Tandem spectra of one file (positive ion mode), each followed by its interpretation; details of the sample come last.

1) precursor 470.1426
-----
295.0932 (int. 100)
341.0995 (int. 27) <C15H13N6O4+>
176.0568 (int. 21) <C7H6N5O+>
313.1038 (int. 21)
296.0963 (int. 15)
120.0445 (int. 15) <C7H6NO+>
342.1020 (int. 6)
314.1062 (int. 3)
70.0655 (int. 3)
-----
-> C20H20N7O7+; most likely C20H19N7O7 as [M+H]+. No structure assigned. Likely class: Carboxylic acids and derivatives. Observed at 93 s.
Ranked candidates for C20H19N7O7 [M+H]+: 45% N=c1nc(O)c2nc(CN(C=O)c3ccc(C(=O)NC(CCC(=O)O)C(=O)O)cc3)cnc2[nH]1; 55% none of these

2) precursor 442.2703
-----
206.1177 (int. 100) <C12H16NO2+>
442.2701 (int. 58) <precursor>
72.0811 (int. 48) <C4H10N+>
205.1337 (int. 18) <C12H17N2O+>
107.0491 (int. 13) <C7H7O+>
207.1210 (int. 12)
220.1333 (int. 8) <C13H18NO2+>
277.1891 (int. 8)
276.2068 (int. 7) <C16H26N3O+>
425.2426 (int. 6) <C25H33N2O4+>
294.2168 (int. 5) <C16H28N3O2+>
86.0965 (int. 5) <C5H12N+>
70.0655 (int. 5) <C4H8N+>
149.0598 (int. 5) <C9H9O2+>
112.1120 (int. 4)
223.1448 (int. 3)
84.0807 (int. 2)
426.2453 (int. 2)
-----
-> C25H36N3O4+; most likely C25H35N3O4 as [M+H]+. No structure assigned. Likely class: Phenols. Observed at 138 s.
Ranked candidates for C25H35N3O4 [M+H]+: 17% NCCCCN(CCCNC(=O)CCc1ccc(O)cc1)C(=O)CCc1ccc(O)cc1 (in silico); 3% O=C(CCc1ccc(O)cc1)NCCCCNCCCNC(=O)CCc1ccc(O)cc1 (in silico); 80% none of these

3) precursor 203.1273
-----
107.0855 (int. 100) <C8H11+>
149.0962 (int. 83) <C10H13O+>
121.1012 (int. 53) <C9H13+>
167.1068 (int. 33) <C10H15O2+>
93.0699 (int. 30) <C7H9+>
79.0544 (int. 29) <C6H7+>
97.0648 (int. 25) <C6H9O+>
71.0495 (int. 23) <C4H7O+>
57.0340 (int. 22) <C3H5O+>
131.0855 (int. 17) <C10H11+>
105.0699 (int. 14) <C8H9+>
69.0702 (int. 14) <C5H9+>
150.0996 (int. 11)
81.0701 (int. 11) <C6H9+>
108.0888 (int. 11)
129.1022 (int. 10)
84.0809 (int. 10)
67.0546 (int. 9) <C5H7+>
99.0441 (int. 9) <C5H7O2+>
95.0491 (int. 8) <C6H7O+>
139.1118 (int. 7) <C9H15O+>
123.0806 (int. 6) <C8H11O+>
-----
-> C10H19O4+; most likely C10H18O4 as [M+H]+. No structure assigned. Observed at 128 s.

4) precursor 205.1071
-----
87.0442 (int. 100) <C4H7O2+>
101.0598 (int. 71) <C5H9O2+>
55.0548 (int. 27) <C4H7+>
83.0493 (int. 23) <C5H7O+>
105.0547 (int. 19) <C4H9O3+>
69.0338 (int. 8) <C4H5O+>
88.0475 (int. 5)
59.0496 (int. 5)
102.0630 (int. 4)
119.0703 (int. 3) <C5H11O3+>
-----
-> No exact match. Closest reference: 3-hydroxybutyroyl 5-aminovaleric acid, CC(O)CC(=O)NCCCCC(=O)O ([M+H]+ 204.1230), shifted by +0.9840 (+O -HN). That gives C9H16O5 ([M+H]+). Treat the relationship as a lead only. Observed at 133 s.

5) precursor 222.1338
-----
101.0598 (int. 100) <C5H9O2+>
87.0442 (int. 78) <C4H7O2+>
105.0547 (int. 30) <C4H9O3+>
83.0493 (int. 23) <C5H7O+>
119.0703 (int. 18) <C5H11O3+>
55.0548 (int. 11) <C4H7+>
102.0630 (int. 5)
187.0965 (int. 5) <C9H15O4+>
69.0338 (int. 4) <C4H5O+>
169.0861 (int. 4)
205.1067 (int. 4)
178.1226 (int. 4)
58.0657 (int. 4)
149.0234 (int. 4)
88.0474 (int. 3)
119.0493 (int. 3)
59.0496 (int. 2)
-----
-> C9H20NO5+; most likely C9H16O5 as [M+NH4]+. No structure assigned. Observed at 134 s.
Ranked candidates for C9H16O5 [M+NH4]+: 10% 3-(3-hydroxybutanoyloxy)pentanoic acid, CCC(CC(=O)O)OC(=O)CC(C)O; 4% 3-(3-hydroxypentanoyloxy)butanoic acid, CCC(O)CC(=O)OC(C)CC(=O)O; 86% none of these

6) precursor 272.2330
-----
272.2328 (int. 100) <precursor>
142.1227 (int. 71) <C8H16NO+>
100.0757 (int. 51) <C5H10NO+>
70.0654 (int. 25) <C4H8N+>
86.0965 (int. 23) <C5H12N+>
72.0811 (int. 22) <C4H10N+>
84.0809 (int. 21) <C5H10N+>
129.1024 (int. 16) <C6H13N2O+>
116.0704 (int. 12) <C5H10NO2+>
114.0913 (int. 9) <C6H12NO+>
212.0319 (int. 8)
255.2073 (int. 7) <C14H27N2O2+>
60.0448 (int. 4) <C2H6NO+>
210.1128 (int. 4)
55.0548 (int. 4) <C4H7+>
192.9111 (int. 4)
101.0596 (int. 4) <C5H9O2+>
84.9597 (int. 4)
130.0858 (int. 3) <C6H12NO2+>
110.0711 (int. 3) <C5H8N3+>
57.0703 (int. 3) <C4H9+>
248.9001 (int. 3)
-----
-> C14H30N3O2+; most likely C14H29N3O2 as [M+H]+. No structure assigned. Observed at 86 s.

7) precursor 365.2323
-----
311.1998 (int. 100) <C21H27O2+>
365.2327 (int. 78) <precursor>
329.2108 (int. 61) <C21H29O3+>
347.2219 (int. 51) <C21H31O4+>
257.1899 (int. 39) <C18H25O+>
312.2031 (int. 27)
293.1894 (int. 26) <C21H25O+>
145.1012 (int. 25) <C11H13+>
81.0700 (int. 23) <C6H9+>
283.2047 (int. 22) <C20H27O+>
133.1012 (int. 22) <C10H13+>
265.1950 (int. 21) <C20H25+>
251.1794 (int. 20) <C19H23+>
157.1012 (int. 20) <C12H13+>
163.1118 (int. 20) <C11H15O+>
159.1169 (int. 19) <C12H15+>
107.0855 (int. 19) <C8H11+>
131.0855 (int. 18) <C10H11+>
239.1794 (int. 18) <C18H23+>
330.2144 (int. 16)
143.0856 (int. 16) <C11H11+>
119.0856 (int. 15) <C9H11+>
-----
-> The ion is C21H33O5+. Observed at 142 s.

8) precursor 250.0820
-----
137.0596 (int. 100) <C8H9O2+>
233.0843 (int. 72)
155.0702 (int. 43) <C8H11O3+>
173.0809 (int. 37)
160.0505 (int. 37) <C8H6N3O+>
232.0718 (int. 32) <C11H10N3O3+>
250.0819 (int. 29) <precursor>
109.0648 (int. 14) <C7H9O+>
161.0961 (int. 14)
234.0871 (int. 10)
178.0607 (int. 10) <C8H8N3O2+>
186.0659 (int. 9) <C10H8N3O+>
127.0753 (int. 8)
138.0632 (int. 8)
86.0964 (int. 7)
204.1016 (int. 7)
81.0702 (int. 6) <C6H9+>
156.0738 (int. 5)
138.0525 (int. 5)
134.0324 (int. 5)
176.1067 (int. 5)
70.0654 (int. 5) <C4H8N+>
-----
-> The ion is C11H12N3O4+. Observed at 74 s.

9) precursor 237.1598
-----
237.1598 (int. 100) <precursor>
137.1073 (int. 66) <C8H13N2+>
101.0598 (int. 43) <C5H9O2+>
55.0548 (int. 21) <C4H7+>
193.1699 (int. 11) <C12H21N2+>
83.0493 (int. 9) <C5H7O+>
227.0230 (int. 8)
86.0965 (int. 7) <C5H12N+>
114.1026 (int. 7)
138.1110 (int. 6)
160.0791 (int. 6)
167.0814 (int. 4) <C8H11N2O2+>
123.0916 (int. 4) <C7H11N2+>
220.1331 (int. 3) <C13H18NO2+>
59.0496 (int. 3) <C3H7O+>
56.9653 (int. 3)
70.0655 (int. 3) <C4H8N+>
84.0809 (int. 3) <C5H10N+>
102.0632 (int. 3)
213.9222 (int. 3)
120.0807 (int. 2)
183.0334 (int. 2)
-----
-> The ion is C13H21N2O2+. Observed at 92 s.

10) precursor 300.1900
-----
116.0706 (int. 100) <C5H10NO2+>
86.0965 (int. 67) <C5H12N+>
70.0654 (int. 67) <C4H8N+>
157.1336 (int. 46) <C8H17N2O+>
84.0809 (int. 39) <C5H10N+>
121.0646 (int. 26) <C8H9O+>
229.1549 (int. 21) <C11H21N2O3+>
72.0812 (int. 20) <C4H10N+>
141.1017 (int. 17) <C7H13N2O+>
84.0445 (int. 17) <C4H6NO+>
163.0422 (int. 14)
130.0861 (int. 14) <C6H12NO2+>
114.0662 (int. 14) <C4H8N3O+>
129.1021 (int. 14) <C6H13N2O+>
61.0112 (int. 13)
265.1051 (int. 12)
145.0319 (int. 11)
185.1284 (int. 10) <C9H17N2O2+>
75.0269 (int. 9)
130.0501 (int. 6) <C5H8NO3+>
300.1894 (int. 6) <precursor>
281.0995 (int. 6)
-----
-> C14H26N3O4+; most likely C14H25N3O4 as [M+H]+. No structure assigned. Likely class: Carboxylic acids and derivatives. Observed at 88 s.
Ranked candidates for C14H25N3O4 [M+H]+: 34% Ala-Ile-Pro, CCC(C)C(NC(=O)C(C)N)C(=O)N1CCCC1C(=O)O; 9% Ala-Leu-Pro, CC(C)CC(NC(=O)C(C)N)C(=O)N1CCCC1C(=O)O; 4% Leu-Ala-Pro, CC(C)CC(N)C(=O)NC(C)C(=O)N1CCCC1C(=O)O; 53% none of these

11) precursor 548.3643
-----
89.0598 (int. 100) <C4H9O2+>
133.0859 (int. 70) <C6H13O3+>
177.1121 (int. 21) <C8H17O4+>
87.0443 (int. 10) <C4H7O2+>
503.3071 (int. 9) <C22H47O12+>
86.0967 (int. 6)
134.0894 (int. 5)
548.3653 (int. 5) <precursor>
70.0656 (int. 4)
72.0811 (int. 4)
131.0702 (int. 4)
447.3450 (int. 3)
90.0633 (int. 3)
347.1597 (int. 3)
221.1387 (int. 2)
504.3133 (int. 2)
241.0315 (int. 2)
73.0288 (int. 2)
107.0701 (int. 2)
84.0809 (int. 2)
178.1152 (int. 2)
-----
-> C24H54NO12+; most likely C24H50O12 as [M+NH4]+. No structure assigned. Likely class: Organooxygen compounds. Observed at 143 s.
Ranked candidates for C24H50O12 [M+NH4]+: 13% CCOCCOCCOCCOCCOCCOCCOCCOCCOCCOCCOCCO (in silico); 87% none of these

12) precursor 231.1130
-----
144.0808 (int. 100) <C10H10N+>
231.1128 (int. 23) <precursor>
146.0964 (int. 21) <C10H12N+>
185.1073 (int. 14) <C12H13N2+>
145.0843 (int. 12)
158.0965 (int. 9) <C11H12N+>
202.0862 (int. 8) <C12H12NO2+>
185.1283 (int. 5)
170.0965 (int. 4) <C12H12N+>
126.0914 (int. 4) <C7H12NO+>
187.1227 (int. 4) <C12H15N2+>
86.0966 (int. 3)
72.0811 (int. 3)
147.1000 (int. 3)
214.0864 (int. 2)
186.1106 (int. 2)
-----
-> C13H15N2O2+; most likely C13H14N2O2 as [M+H]+. No structure assigned. Observed at 100 s.

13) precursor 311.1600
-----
118.0863 (int. 100) <C5H12NO2+>
311.1581 (int. 92) <precursor>
70.0654 (int. 63) <C4H8N+>
195.0650 (int. 58) <C10H11O4+>
84.0809 (int. 36) <C5H10N+>
169.1344 (int. 35) <C9H17N2O+>
120.0808 (int. 31) <C8H10N+>
101.0597 (int. 29) <C5H9O2+>
211.1085 (int. 27) <C10H15N2O3+>
166.0865 (int. 26) <C9H12NO2+>
86.0965 (int. 24) <C5H12N+>
116.0706 (int. 19) <C5H10NO2+>
197.1279 (int. 19) <C10H17N2O2+>
211.1436 (int. 11) <C11H19N2O2+>
293.1480 (int. 10) <C15H21N2O4+>
194.1179 (int. 10) <C11H16NO2+>
136.0756 (int. 10) <C8H10NO+>
129.1017 (int. 9) <C6H13N2O+>
100.0757 (int. 8) <C5H10NO+>
140.0692 (int. 8)
72.0811 (int. 8) <C4H10N+>
55.0549 (int. 8) <C4H7+>
-----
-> Best ion formula, uncertain: C15H23N2O5+. Observed at 69 s.

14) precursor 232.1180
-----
88.0758 (int. 100) <C4H10NO+>
86.0602 (int. 40) <C4H8NO+>
86.0966 (int. 23) <C5H12N+>
232.1181 (int. 22) <precursor>
87.0679 (int. 15)
72.0811 (int. 15) <C4H10N+>
70.0655 (int. 10) <C4H8N+>
173.0960 (int. 8)
84.0811 (int. 7) <C5H10N+>
127.0392 (int. 7) <C6H7O3+>
177.0911 (int. 7)
149.0970 (int. 7)
214.1436 (int. 6)
215.1072 (int. 6)
81.0701 (int. 6) <C6H9+>
167.1069 (int. 6)
214.1080 (int. 5) <C10H16NO4+>
160.0763 (int. 5) <C10H10NO+>
209.0602 (int. 5)
93.0700 (int. 5) <C7H9+>
137.0598 (int. 5) <C8H9O2+>
107.0856 (int. 5) <C8H11+>
-----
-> Best ion formula, uncertain: C10H18NO5+. Observed at 126 s.

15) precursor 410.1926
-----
72.0810 (int. 100) <C4H10N+>
201.1230 (int. 67) <C9H17N2O3+>
229.1184 (int. 44) <C10H17N2O4+>
102.0549 (int. 21) <C4H8NO2+>
182.0811 (int. 19) <C9H12NO3+>
293.1129 (int. 14)
136.0759 (int. 12) <C8H10NO+>
70.0655 (int. 10) <C4H8N+>
247.1075 (int. 8)
84.0444 (int. 8) <C4H6NO+>
120.0805 (int. 7) <C8H10N+>
165.0546 (int. 7) <C9H9O3+>
86.0965 (int. 6) <C5H12N+>
230.1215 (int. 6)
84.0808 (int. 6) <C5H10N+>
202.1264 (int. 3)
55.0548 (int. 3) <C4H7+>
104.0526 (int. 2)
166.0862 (int. 2) <C9H12NO2+>
156.1016 (int. 2) <C8H14NO2+>
87.0550 (int. 2) <C3H7N2O+>
183.1132 (int. 2) <C9H15N2O2+>
-----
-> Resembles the [M+H]+ spectrum of Glu-Val-Phe (CC(C)C(NC(=O)C(N)CCC(=O)O)C(=O)NC(Cc1ccccc1)C(=O)O, m/z 394.1973); the precursor differs by +O. Likely C19H27N3O7, observed as [M+H]+. The scaffold is a hypothesis. Observed at 87 s.

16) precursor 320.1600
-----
116.0706 (int. 100) <C5H10NO2+>
70.0655 (int. 90) <C4H8N+>
86.0965 (int. 72) <C5H12N+>
127.0865 (int. 60) <C6H11N2O+>
129.1024 (int. 43) <C6H13N2O+>
72.0811 (int. 43) <C4H10N+>
120.0808 (int. 42) <C8H10N+>
84.0810 (int. 39) <C5H10N+>
285.1225 (int. 32) <C16H17N2O3+>
155.0813 (int. 30) <C7H11N2O2+>
85.0396 (int. 27) <C3H5N2O+>
303.1328 (int. 24) <C16H19N2O4+>
320.1628 (int. 23) <precursor>
177.1019 (int. 22) <C10H13N2O+>
182.0814 (int. 20) <C9H12NO3+>
143.1178 (int. 17) <C7H15N2O+>
195.1128 (int. 17) <C10H15N2O2+>
145.1010 (int. 15) <C11H13+>
136.0756 (int. 15) <C8H10NO+>
95.0857 (int. 14) <C7H11+>
187.1086 (int. 12) <C8H15N2O3+>
140.0682 (int. 12)
-----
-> Formula C16H21N3O4 ([M+H]+), rings plus double bonds: 8. No structure assigned. Observed at 114 s.

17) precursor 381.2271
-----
327.1951 (int. 100) <C21H27O3+>
381.2274 (int. 85) <precursor>
309.1841 (int. 68) <C21H25O2+>
363.2166 (int. 61) <C21H31O5+>
345.2061 (int. 45) <C21H29O4+>
328.1985 (int. 28)
157.1013 (int. 28) <C12H13+>
281.1894 (int. 26) <C20H25O+>
255.1741 (int. 24) <C18H23O+>
143.0855 (int. 23) <C11H11+>
273.1861 (int. 22) <C18H25O2+>
131.0855 (int. 21) <C10H11+>
95.0855 (int. 21) <C7H11+>
291.1736 (int. 20) <C21H23O+>
267.1738 (int. 20) <C19H23O+>
299.1998 (int. 20) <C20H27O2+>
119.0855 (int. 20) <C9H11+>
145.1012 (int. 19) <C11H13+>
305.2105 (int. 19) <C19H29O3+>
310.1876 (int. 18)
364.2199 (int. 17)
263.1794 (int. 17) <C20H23+>
-----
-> The ion is C21H33O6+. Observed at 97 s.

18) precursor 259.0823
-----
259.0824 (int. 100) <precursor>
188.0819 (int. 11) <C10H10N3O+>
232.0718 (int. 11) <C11H10N3O3+>
241.1949 (int. 2)
86.0965 (int. 2)
84.0810 (int. 2)
216.0780 (int. 2)
70.0656 (int. 2)
170.0714 (int. 2) <C10H8N3+>
107.0856 (int. 2)
93.0701 (int. 1)
81.0700 (int. 1)
189.0849 (int. 1)
133.1016 (int. 1)
233.0757 (int. 1)
214.0608 (int. 1) <C11H8N3O2+>
181.0863 (int. 1)
177.0906 (int. 1) <C9H11N3O+•>
147.1167 (int. 1)
140.1070 (int. 1)
159.1167 (int. 1)
121.1011 (int. 1)
-----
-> C12H11N4O3+; most likely C12H10N4O3 as [M+H]+. No structure assigned. Likely class: Pteridines and derivatives. Observed at 115 s.

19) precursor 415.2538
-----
89.0598 (int. 100) <C4H9O2+>
133.0859 (int. 53) <C6H13O3+>
177.1122 (int. 11) <C8H17O4+>
87.0442 (int. 5) <C4H7O2+>
90.0631 (int. 4)
134.0892 (int. 3)
86.0966 (int. 2)
216.1236 (int. 2)
-----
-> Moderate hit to Nonaethylene glycol, OCCOCCOCCOCCOCCOCCOCCOCCOCCO; C18H38O10 as [M+H]+. The formula is firmer than the structure. Belongs to Organooxygen compounds. Observed at 128 s.

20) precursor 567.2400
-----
126.0550 (int. 100) <C6H8NO2+>
138.0550 (int. 99) <C7H8NO2+>
168.0656 (int. 85) <C8H10NO3+>
204.0867 (int. 59) <C8H14NO5+>
238.1076 (int. 38) <C12H16NO4+>
186.0757 (int. 31) <C8H12NO4+>
150.0549 (int. 28) <C8H8NO2+>
84.0444 (int. 22)
109.0284 (int. 22)
144.0655 (int. 12) <C6H10NO3+>
98.0600 (int. 12)
108.0444 (int. 12)
346.1516 (int. 10)
139.0585 (int. 10)
81.0335 (int. 9)
256.1173 (int. 4) <C12H18NO5+>
70.0653 (int. 4)
169.0689 (int. 4)
294.0969 (int. 4) <C14H16NO6+>
96.0442 (int. 3)
71.0495 (int. 3)
127.0392 (int. 3)
-----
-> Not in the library, but it fragments like (NAG)(DAM)-None (CC(=O)NC1C(OC2C(COC(C)=O)OC(O)C(NC(C)=O)C2OC(C)C(=O)O)OC(CO)C(O)C1O) offset by +28.0313 = +C2H4. Ion C23H39N2O14+, neutral C23H38N2O14. The link is tentative. Observed at 93 s.

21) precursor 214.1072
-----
164.0706 (int. 100) <C9H10NO2+>
214.1075 (int. 92) <precursor>
182.0812 (int. 92) <C9H12NO3+>
136.0757 (int. 60) <C8H10NO+>
196.0968 (int. 52) <C10H14NO3+>
153.0911 (int. 30) <C9H13O2+>
122.0601 (int. 19) <C7H8NO+>
125.0961 (int. 18) <C8H13O+>
151.0756 (int. 18) <C9H11O2+>
137.0596 (int. 16) <C8H9O2+>
141.0004 (int. 14)
165.0742 (int. 13)
183.0850 (int. 13)
84.0810 (int. 12) <C5H10N+>
86.0966 (int. 9) <C5H12N+>
155.0709 (int. 9) <C8H11O3+>
69.0702 (int. 8) <C5H9+>
70.0654 (int. 8) <C4H8N+>
109.1010 (int. 8) <C8H13+>
154.1225 (int. 8)
93.0698 (int. 7) <C7H9+>
111.0805 (int. 7) <C7H11O+>
-----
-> C10H16NO4+; most likely C10H15NO4 as [M+H]+. No structure assigned. Observed at 94 s.

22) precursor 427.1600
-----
136.0618 (int. 100) <C5H6N5+>
150.0775 (int. 91) <C6H8N5+>
295.1143 (int. 81) <C11H15N6O4+>
134.0811 (int. 64) <C5H12NO3+>
162.0410 (int. 46) <C6H4N5O+>
70.0655 (int. 33) <C4H8N+>
86.0966 (int. 27) <C5H12N+>
365.2332 (int. 16)
72.0812 (int. 14) <C4H10N+>
203.1274 (int. 14) <C10H19O4+>
116.0706 (int. 13) <C5H10NO2+>
110.0712 (int. 12) <C5H8N3+>
140.0681 (int. 10)
74.0601 (int. 9) <C3H8NO+>
84.0809 (int. 9) <C5H10N+>
129.1025 (int. 9) <C6H13N2O+>
296.1177 (int. 9)
164.0710 (int. 5) <C9H10NO2+>
165.0750 (int. 5) <C6H13O5+>
345.1453 (int. 4)
295.1448 (int. 4)
120.0811 (int. 4)
-----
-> C16H23N6O8+; most likely C16H22N6O8 as [M+H]+. No structure assigned. Likely class: Purine nucleosides. Observed at 115 s.
Ranked candidates for C16H22N6O8 [M+H]+: 15% COC(=O)C(NC(=O)Nc1ncnc2c1ncn2C1OC(CO)C(O)C1O)C(C)O (in silico); 6% CCC(O)C(NC(=O)Nc1ncnc2c1ncn2C1OC(CO)C(O)C1O)C(=O)O; 3% CC(O)C(C(=O)O)N(C)C(=O)Nc1ncnc2c1ncn2C1OC(CO)C(O)C1O (in silico); 76% none of these

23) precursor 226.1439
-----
194.1176 (int. 100) <C11H16NO2+>
126.0913 (int. 46) <C7H12NO+>
83.0857 (int. 26) <C6H11+>
166.1227 (int. 20) <C10H16NO+>
55.0548 (int. 19) <C4H7+>
138.1277 (int. 13) <C9H16N+>
195.1218 (int. 13)
84.0809 (int. 11) <C5H10N+>
152.1070 (int. 10) <C9H14NO+>
124.1121 (int. 10) <C8H14N+>
98.0601 (int. 8) <C5H8NO+>
86.0965 (int. 8) <C5H12N+>
97.1012 (int. 8) <C7H13+>
168.1018 (int. 7) <C9H14NO2+>
108.0808 (int. 7) <C7H10N+>
226.1440 (int. 6) <precursor>
191.1067 (int. 6) <C12H15O2+>
180.1014 (int. 4)
69.0702 (int. 4)
210.1123 (int. 3)
124.0758 (int. 3)
121.1012 (int. 2)
-----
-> The ion is C12H20NO3+. Observed at 138 s.

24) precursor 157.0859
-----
83.0857 (int. 100) <C6H11+>
55.0548 (int. 52) <C4H7+>
69.0702 (int. 32) <C5H9+>
125.0025 (int. 13)
106.9920 (int. 8)
111.0805 (int. 8) <C7H11O+>
98.0965 (int. 7)
84.0889 (int. 7)
55.0184 (int. 5) <C3H3O+>
97.0075 (int. 4)
126.0913 (int. 4)
93.0699 (int. 4)
87.0805 (int. 3)
97.0648 (int. 3)
67.0546 (int. 2)
56.0581 (int. 2)
-----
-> The ion is C8H13O3+. Observed at 137 s.

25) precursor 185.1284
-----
126.0913 (int. 100) <C7H12NO+>
185.1284 (int. 31) <precursor>
83.0857 (int. 27) <C6H11+>
55.0547 (int. 10) <C4H7+>
127.0947 (int. 8)
168.1019 (int. 7) <C9H14NO2+>
140.1069 (int. 6) <C8H14NO+>
60.0448 (int. 3)
84.9598 (int. 3)
139.0753 (int. 2)
166.0862 (int. 2)
-----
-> The ion is C9H17N2O2+. Observed at 97 s.

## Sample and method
Source: Rattus norvegicus
Acquired on: Q Exactive
Preparation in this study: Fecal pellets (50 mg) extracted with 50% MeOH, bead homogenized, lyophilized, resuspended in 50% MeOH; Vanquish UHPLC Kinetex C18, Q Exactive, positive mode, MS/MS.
Material: feces
Study: ONR RatStudy
